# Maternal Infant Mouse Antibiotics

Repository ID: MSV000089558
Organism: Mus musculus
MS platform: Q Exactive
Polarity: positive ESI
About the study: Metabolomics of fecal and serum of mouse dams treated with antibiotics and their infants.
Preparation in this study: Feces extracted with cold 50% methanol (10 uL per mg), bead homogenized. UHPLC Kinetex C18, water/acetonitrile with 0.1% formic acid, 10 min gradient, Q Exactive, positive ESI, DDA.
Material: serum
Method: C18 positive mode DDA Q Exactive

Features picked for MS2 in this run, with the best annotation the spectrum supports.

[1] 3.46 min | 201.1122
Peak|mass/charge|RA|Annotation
1|87.0442|100|C4H7O2+
2|115.0391|92|C5H7O3+
3|69.0703|27|C5H9+
4|131.9744|12|
5|133.0496|9|C5H9O4+
6|201.1121|6|C10H17O4+ (precursor)
7|159.9693|5|
8|116.0425|4|
9|88.0476|4|
10|115.9794|4|
11|143.0705|3|
What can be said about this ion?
The ion is C10H17O4+. (p = 0.99)

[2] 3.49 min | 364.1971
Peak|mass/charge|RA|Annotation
1|215.1282|100|C11H19O4+
2|201.1123|15|C10H17O4+
3|111.0442|14|C6H7O2+
4|216.1315|13|
5|69.0703|10|C5H9+
6|129.0547|10|C6H9O3+
7|115.0392|8|C5H7O3+
8|101.0598|5|C5H9O2+
9|147.0654|5|C6H11O4+
10|87.0443|4|
11|233.1387|3|
Annotation?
C16H30NO8+; most likely C16H26O8 as [M+NH4]+. No structure assigned. Likely class: Carboxylic acids and derivatives. (p = 1.00)

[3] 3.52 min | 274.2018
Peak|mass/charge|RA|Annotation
1|123.0806|100|C8H11O+
2|151.0755|96|
3|187.0967|63|C9H15O4+
4|169.0861|55|
5|95.0857|44|C7H11+
6|141.0913|31|C8H13O2+
7|255.1594|26|
8|152.0788|26|
9|81.0701|22|C6H9+
10|105.0700|19|C8H9+
11|124.0841|19|
12|79.0545|17|C6H7+
13|257.1752|15|C14H25O4+
14|69.0703|13|C5H9+
What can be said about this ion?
C14H28NO4+; most likely C14H24O4 as [M+NH4]+. No structure assigned. (p = 0.95)

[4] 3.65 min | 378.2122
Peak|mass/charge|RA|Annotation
1|215.1281|100|C11H19O4+
2|229.1438|26|C12H21O4+
3|111.0442|16|C6H7O2+
4|216.1317|13|
5|69.0703|12|C5H9+
6|129.0547|11|C6H9O3+
7|187.0965|9|C9H15O4+
8|101.0599|7|C5H9O2+
9|143.0704|5|C7H11O3+
10|147.0652|4|C6H11O4+
11|125.0598|3|
12|83.0858|3|
13|343.1758|3|
14|230.1472|3|
What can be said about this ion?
C17H32NO8+; most likely C17H28O8 as [M+NH4]+. No structure assigned. Likely class: Carboxylic acids and derivatives. (p = 0.98).
Candidates for C17H28O8 [M+NH4]+, with the chance of each: CC(C)(COC(=O)CCCCC(=O)O)COC(=O)CCCCC(=O)O, p=0.30; 6-[3-(5-carboxypentanoyloxy)pentoxy]-6-oxohexanoic acid, CCC(CCOC(=O)CCCCC(=O)O)OC(=O)CCCCC(=O)O, p=0.05; 6-[2-(5-carboxypentanoyloxy)pentoxy]-6-oxohexanoic acid, CCCC(COC(=O)CCCCC(=O)O)OC(=O)CCCCC(=O)O, p=0.03; not listed, p=0.62

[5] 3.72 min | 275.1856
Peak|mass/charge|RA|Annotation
1|257.1750|100|C14H25O4+
2|125.0963|79|C8H13O+
3|189.1123|62|C9H17O4+
4|97.1013|60|C7H13+
5|171.1017|56|C9H15O3+
6|69.0703|36|C5H9+
7|258.1784|16|
8|107.0856|16|C8H11+
9|83.0857|16|C6H11+
10|55.0548|11|C4H7+
11|135.0806|8|C9H11O+
12|190.1156|7|
13|126.0996|7|
14|153.0912|7|
Identity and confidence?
C14H27O5+; most likely C14H26O5 as [M+H]+. No structure assigned. Likely class: Hydroxy acids and derivatives. (p = 0.99).
Candidates for C14H26O5 [M+H]+, with the chance of each: neopentyl glycol azelate, CC(C)(CO)COC(=O)CCCCCCCC(=O)O, p=0.30; 9-(5-hydroxypentoxy)-9-oxononanoic acid, O=C(O)CCCCCCCC(=O)OCCCCCO, p=0.09; not listed, p=0.61

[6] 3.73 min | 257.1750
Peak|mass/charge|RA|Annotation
1|257.1751|100|C14H25O4+ (precursor)
2|69.0703|97|C5H9+
3|125.0963|76|C8H13O+
4|97.1013|69|C7H13+
5|189.1123|44|C9H17O4+
6|171.1018|32|C9H15O3+
7|107.0857|20|C8H11+
8|83.0858|19|C6H11+
9|55.0548|17|C4H7+
10|67.0547|9|C5H7+
11|221.1540|8|C14H21O2+
12|126.0996|7|
13|135.0806|7|C9H11O+
14|239.1645|7|C14H23O3+
Best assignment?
The ion is C14H25O4+. (p = 1.00)

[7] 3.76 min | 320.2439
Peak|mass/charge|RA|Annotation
1|115.0756|100|C6H11O2+
2|143.0706|57|C7H11O3+
3|69.0702|32|C5H9+
4|125.0963|31|C8H13O+
5|243.1594|24|C13H23O4+
6|143.1069|23|C8H15O2+
7|301.2011|23|
8|97.1015|22|C7H13+
9|189.1123|18|C9H17O4+
10|125.0600|16|C7H9O2+
11|257.1752|15|C14H25O4+
12|139.1119|15|C9H15O+
13|161.0811|14|C7H13O4+
14|129.0911|13|C7H13O2+
What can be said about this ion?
C16H34NO5+; most likely C16H30O5 as [M+NH4]+. No structure assigned. (p = 0.91).
Candidates for C16H30O5 [M+NH4]+, with the chance of each: O=C(O)CCCCCC(=O)OCCCCCCCCCO (in silico), p=0.09; 8-(8-hydroxyoctoxy)-8-oxooctanoic acid, O=C(O)CCCCCCC(=O)OCCCCCCCCO, p=0.06; 8-(8-hydroxyoctanoyloxy)octanoic acid, O=C(O)CCCCCCCOC(=O)CCCCCCCO, p=0.04; O=C(O)CCCCCCCC(=O)OCCCCCCCO (in silico), p=0.03; not listed, p=0.78

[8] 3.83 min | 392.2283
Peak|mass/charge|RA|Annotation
1|229.1438|100|C12H21O4+
2|215.1281|29|C11H19O4+
3|143.0705|22|C7H11O3+
4|230.1472|14|
5|69.0703|14|C5H9+
6|149.0235|12|C8H5O3+
7|357.1911|8|C18H29O7+
8|125.0599|7|C7H9O2+
9|111.0442|7|C6H7O2+
10|161.0810|6|C7H13O4+
11|129.0548|5|C6H9O3+
12|201.1123|5|C10H17O4+
13|216.1315|3|
Which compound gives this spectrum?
C18H34NO8+; most likely C18H30O8 as [M+NH4]+. No structure assigned. Likely class: Carboxylic acids and derivatives. (p = 0.98).
Candidates for C18H30O8 [M+NH4]+, with the chance of each: CC(C)(COC(=O)CCCCCC(=O)O)COC(=O)CCCCC(=O)O (in silico), p=0.17; CC(CCOC(=O)CCCCC(=O)O)CCOC(=O)CCCCC(=O)O, p=0.03; not listed, p=0.80

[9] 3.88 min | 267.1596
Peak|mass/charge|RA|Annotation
1|151.1119|100|C10H15O+
2|267.1591|43|C15H23O4+ (precursor)
3|221.1540|19|C14H21O2+
4|249.1487|14|C15H21O3+
5|175.1483|11|C13H19+
6|95.0857|10|C7H11+
7|71.0859|9|C5H11+
8|105.0336|9|C7H5O+
9|119.0855|8|C9H11+
10|152.1151|7|
11|163.0755|7|C10H11O2+
12|231.1382|6|C15H19O2+
13|137.0964|6|C9H13O+
14|251.1642|6|
What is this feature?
The ion is C15H23O4+. (p = 1.00)

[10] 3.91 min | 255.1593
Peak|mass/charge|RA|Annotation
1|255.1593|100|C14H23O4+ (precursor)
2|123.0806|49|C8H11O+
3|209.1539|48|C13H21O2+
4|237.1488|29|C14H21O3+
5|95.0856|23|C7H11+
6|219.1382|22|C14H19O2+
7|69.0703|20|C5H9+
8|81.0702|20|C6H9+
9|125.0963|16|C8H13O+
10|141.0910|16|C8H13O2+
11|153.0912|16|C9H13O2+
12|221.1538|15|
13|107.0856|14|C8H11+
14|151.0755|13|C9H11O2+
Annotation?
The ion is C14H23O4+. (p = 0.99)

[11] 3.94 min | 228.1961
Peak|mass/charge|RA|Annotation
1|95.0856|100|C7H11+
2|175.1483|67|C13H19+
3|109.1013|66|C8H13+
4|83.0857|48|C6H11+
5|97.1013|47|C7H13+
6|81.0701|42|C6H9+
7|67.0546|31|C5H7+
8|55.0548|24|C4H7+
9|193.1588|24|C13H21O+
10|69.0703|24|C5H9+
11|125.0962|22|C8H13O+
12|119.0857|20|C9H11+
13|133.1014|20|C10H13+
14|147.1170|14|C11H15+
Identity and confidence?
The ion is C13H26NO2+. Likely class: Fatty Acyls. (p = 1.00)

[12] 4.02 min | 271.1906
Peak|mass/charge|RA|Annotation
1|271.1907|100|C15H27O4+ (precursor)
2|69.0703|91|C5H9+
3|139.1119|58|C9H15O+
4|121.1013|46|C9H13+
5|203.1279|40|C10H19O4+
6|81.0701|20|C6H9+
7|185.1174|18|C10H17O3+
8|93.0700|15|C7H9+
9|97.1013|10|C7H13+
10|97.0649|9|C6H9O+
11|95.0856|9|C7H11+
12|253.1801|8|C15H25O3+
13|235.1695|8|C15H23O2+
14|111.1170|7|C8H15+
Best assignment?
The ion is C15H27O4+. (p = 1.00)
